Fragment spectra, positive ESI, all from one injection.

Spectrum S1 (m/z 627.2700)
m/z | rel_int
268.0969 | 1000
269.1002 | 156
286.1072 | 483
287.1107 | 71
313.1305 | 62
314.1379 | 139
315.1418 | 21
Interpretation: Composition C36H39N2O8+; not identified further. Class: Coumarins and derivatives. RT = 3.5 min.
Candidates for C18H19NO4 [2M+H]+, with the chance of each: Coumarin 314, CCOC(=O)c1cc2cc3c4c(c2oc1=O)CCCN4CCC3 0.30; not listed 0.70
Peaks: m/z 268.0969 C16H14NO3+; m/z 286.1072 C16H16NO4+; m/z 314.1379 C18H20NO4+

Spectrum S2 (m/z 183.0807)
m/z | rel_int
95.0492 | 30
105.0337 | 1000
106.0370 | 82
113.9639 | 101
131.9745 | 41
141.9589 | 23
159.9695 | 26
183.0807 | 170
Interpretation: Benzophenone, O=C(c1ccccc1)c1ccccc1; C13H10O, [M+H]+. No standard was run. Class: Benzene and substituted derivatives. RT = 3.6 min.
Candidates for C13H10O [M+H]+, with the chance of each: Benzophenone, O=C(c1ccccc1)c1ccccc1 0.94; not listed 0.06
Peaks: m/z 105.0337 C7H5O+ benzoyl; m/z 183.0807 C13H11O+ precursor

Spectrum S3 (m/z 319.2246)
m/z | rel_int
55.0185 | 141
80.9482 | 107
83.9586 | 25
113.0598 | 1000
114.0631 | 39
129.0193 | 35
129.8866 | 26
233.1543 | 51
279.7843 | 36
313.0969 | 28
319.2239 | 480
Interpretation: Composition C18H32NaO3+; not identified further. This ion alone may not settle the call. RT = 3.7 min.
Peaks: m/z 55.0185 C3H3O+; m/z 113.0598 C6H9O2+; m/z 319.2239 C18H32NaO3+ precursor

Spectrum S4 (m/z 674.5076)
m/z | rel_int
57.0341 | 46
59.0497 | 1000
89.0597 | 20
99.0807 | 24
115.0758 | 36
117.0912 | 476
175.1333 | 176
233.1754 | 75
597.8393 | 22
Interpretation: PPG (11), CC(O)COC(C)COC(C)COC(C)COC(C)COC(C)COC(C)COC(C)COC(C)COC(C)COC(C)CO; C33H68O12, [M+NH4]+. No standard was run. Class: Organooxygen compounds. RT = 3.7 min.
Candidates for C33H68O12 [M+NH4]+, with the chance of each: PPG (11), CC(O)COC(C)COC(C)COC(C)COC(C)COC(C)COC(C)COC(C)COC(C)COC(C)COC(C)CO 0.94; not listed 0.06
Peaks: m/z 57.0341 C3H5O+; m/z 59.0497 C3H7O+; m/z 117.0912 C6H13O2+; m/z 175.1333 C9H19O3+; m/z 233.1754 C12H25O4+

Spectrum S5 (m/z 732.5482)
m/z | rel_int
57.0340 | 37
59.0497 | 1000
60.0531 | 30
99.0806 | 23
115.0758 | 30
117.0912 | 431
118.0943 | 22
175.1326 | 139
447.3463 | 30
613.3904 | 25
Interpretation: PPG (12), CC(O)COC(C)COC(C)COC(C)COC(C)COC(C)COC(C)COC(C)COC(C)COC(C)COC(C)COC(C)CO; C36H74O13, [M+NH4]+. No standard was run. Class: Organooxygen compounds. RT = 3.9 min.
Candidates for C36H74O13 [M+NH4]+, with the chance of each: PPG (12), CC(O)COC(C)COC(C)COC(C)COC(C)COC(C)COC(C)COC(C)COC(C)COC(C)COC(C)COC(C)CO 0.95; not listed 0.05
Peaks: m/z 59.0497 C3H7O+; m/z 117.0912 C6H13O2+; m/z 175.1326 C9H19O3+

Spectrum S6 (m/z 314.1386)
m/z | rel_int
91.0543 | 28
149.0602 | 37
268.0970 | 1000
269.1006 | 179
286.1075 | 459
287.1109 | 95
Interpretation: Coumarin 314, CCOC(=O)c1cc2cc3c4c(c2oc1=O)CCCN4CCC3; C18H19NO4, [M+H]+. No standard was run. Class: Coumarins and derivatives. RT = 4.0 min.
Candidates for C18H19NO4 [M+H]+, with the chance of each: Coumarin 314, CCOC(=O)c1cc2cc3c4c(c2oc1=O)CCCN4CCC3 0.95; not listed 0.05
Peaks: m/z 268.0970 C16H14NO3+ loss of C2H6O; m/z 286.1075 C16H16NO4+ loss of C2H4

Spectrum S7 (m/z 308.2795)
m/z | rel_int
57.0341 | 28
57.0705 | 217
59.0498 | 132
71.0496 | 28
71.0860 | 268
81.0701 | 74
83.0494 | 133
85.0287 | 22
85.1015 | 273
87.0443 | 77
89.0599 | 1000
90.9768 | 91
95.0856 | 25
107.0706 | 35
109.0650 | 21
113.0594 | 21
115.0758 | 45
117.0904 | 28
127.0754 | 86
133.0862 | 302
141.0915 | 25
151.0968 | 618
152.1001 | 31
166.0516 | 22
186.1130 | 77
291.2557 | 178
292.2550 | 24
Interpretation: C16H38NO4+; most likely C16H34O4 as [M+NH4]+. No structure assigned. Class: Organooxygen compounds. RT = 4.1 min.
Candidates for C16H34O4 [M+NH4]+, with the chance of each: 2-[2-(2-decoxyethoxy)ethoxy]ethanol, CCCCCCCCCCOCCOCCOCCO 0.49; 2-[2-[2-(8-methylnonoxy)ethoxy]ethoxy]ethanol, CC(C)CCCCCCCOCCOCCOCCO 0.14; 2-[2-[2-(3-methylnonoxy)ethoxy]ethoxy]ethanol, CCCCCCC(C)CCOCCOCCOCCO 0.06; 2-[2-[2-(7-methylnonoxy)ethoxy]ethoxy]ethanol, CCC(C)CCCCCCOCCOCCOCCO 0.04; not listed 0.27
Peaks: m/z 57.0705 C4H9+; m/z 59.0498 C3H7O+; m/z 71.0860 C5H11+; m/z 81.0701 C6H9+; m/z 83.0494 C5H7O+; m/z 85.1015 C6H13+; m/z 87.0443 C4H7O2+; m/z 115.0758 C6H11O2+; m/z 127.0754 C7H11O2+; m/z 151.0968 C6H15O4+

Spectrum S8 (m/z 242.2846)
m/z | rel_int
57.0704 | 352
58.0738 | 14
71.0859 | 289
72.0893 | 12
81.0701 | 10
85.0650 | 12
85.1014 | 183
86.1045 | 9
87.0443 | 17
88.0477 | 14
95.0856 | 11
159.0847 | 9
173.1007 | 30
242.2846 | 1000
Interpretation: Composition C16H36N+; not identified further. Class: Organonitrogen compounds. RT = 4.2 min.
Peaks: m/z 57.0704 C4H9+; m/z 71.0859 C5H11+; m/z 85.1014 C6H13+; m/z 242.2846 C16H36N+ precursor

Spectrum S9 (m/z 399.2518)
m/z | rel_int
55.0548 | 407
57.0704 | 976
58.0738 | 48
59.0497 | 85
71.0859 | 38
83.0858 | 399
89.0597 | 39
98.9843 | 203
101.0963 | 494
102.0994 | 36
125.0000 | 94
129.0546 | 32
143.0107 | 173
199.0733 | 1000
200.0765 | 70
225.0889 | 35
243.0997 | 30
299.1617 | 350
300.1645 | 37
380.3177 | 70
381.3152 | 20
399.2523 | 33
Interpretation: Tri(butoxyethyl)phosphate, CCCCOCCOP(=O)(OCCOCCCC)OCCOCCCC; C18H39O7P, [M+H]+. No standard was run. Class: Organic phosphoric acids and derivatives. RT = 4.2 min.
Candidates for C18H39O7P [M+H]+, with the chance of each: Tri(butoxyethyl)phosphate, CCCCOCCOP(=O)(OCCOCCCC)OCCOCCCC 0.97; not listed 0.03
Peaks: m/z 55.0548 C4H7+; m/z 57.0704 C4H9+ from *CCCC; m/z 59.0497 C3H7O+; m/z 83.0858 C6H11+; m/z 98.9843 H4O4P+; m/z 101.0963 C6H13O+ from *CCOCCCC; m/z 125.0000 C2H6O4P+; m/z 143.0107 C2H8O5P+; m/z 199.0733 C6H16O5P+; m/z 299.1617 C12H28O6P+ from *OP(=O)(OCCOCCCC)OCCOCCCC; m/z 399.2523 C18H40O7P+ precursor

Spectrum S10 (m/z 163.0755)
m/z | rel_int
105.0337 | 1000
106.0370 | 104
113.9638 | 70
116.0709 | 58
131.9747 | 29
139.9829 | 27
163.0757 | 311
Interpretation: Composition C10H11O2+; not identified further. May be an in-source fragment. RT = 4.2 min.
Peaks: m/z 105.0337 C7H5O+ loss of C3H6O; m/z 163.0757 C10H11O2+ precursor

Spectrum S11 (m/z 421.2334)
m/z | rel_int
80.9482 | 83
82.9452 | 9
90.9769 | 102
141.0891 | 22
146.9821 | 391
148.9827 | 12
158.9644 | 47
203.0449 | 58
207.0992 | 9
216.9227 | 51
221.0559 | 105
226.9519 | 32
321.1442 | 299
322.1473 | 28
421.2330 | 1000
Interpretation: C18H39NaO7P+; most likely C18H39O7P as [M+Na]+. No structure assigned. Class: Organic phosphoric acids and derivatives. RT = 4.3 min.
Candidates for C18H39O7P [M+Na]+, with the chance of each: Tri(butoxyethyl)phosphate, CCCCOCCOP(=O)(OCCOCCCC)OCCOCCCC 0.17; not listed 0.83
Peaks: m/z 141.0891 C6H14NaO2+; m/z 146.9821 C2H5NaO4P+; m/z 203.0449 C6H13NaO4P+; m/z 221.0559 C6H15NaO5P+; m/z 321.1442 C12H27NaO6P+; m/z 421.2330 C18H39NaO7P+ precursor

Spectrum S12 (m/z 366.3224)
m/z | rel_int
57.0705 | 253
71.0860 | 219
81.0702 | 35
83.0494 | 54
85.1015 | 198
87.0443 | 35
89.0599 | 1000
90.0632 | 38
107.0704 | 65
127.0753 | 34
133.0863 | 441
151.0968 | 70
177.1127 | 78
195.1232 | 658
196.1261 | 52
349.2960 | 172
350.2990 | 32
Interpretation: C19H44NO5+; most likely C19H40O5 as [M+NH4]+. No structure assigned. Class: Organooxygen compounds. RT = 4.4 min.
Candidates for C19H40O5 [M+NH4]+, with the chance of each: 2-[2-[2-(2-undecoxyethoxy)ethoxy]ethoxy]ethanol, CCCCCCCCCCCOCCOCCOCCOCCO 0.50; 2-[2-[2-[2-(9-methyldecoxy)ethoxy]ethoxy]ethoxy]ethanol, CC(C)CCCCCCCCOCCOCCOCCOCCO 0.04; not listed 0.46
Peaks: m/z 57.0705 C4H9+; m/z 71.0860 C5H11+; m/z 83.0494 C5H7O+; m/z 85.1015 C6H13+; m/z 107.0704 C4H11O3+; m/z 151.0968 C6H15O4+; m/z 195.1232 C8H19O5+; m/z 349.2960 C19H41O5+ loss of NH3

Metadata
Organism: Homo sapiens
Acquired on: Q Exactive
Extract: ethanol-water (9:1)
Method: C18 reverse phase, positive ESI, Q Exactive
Run type: standard
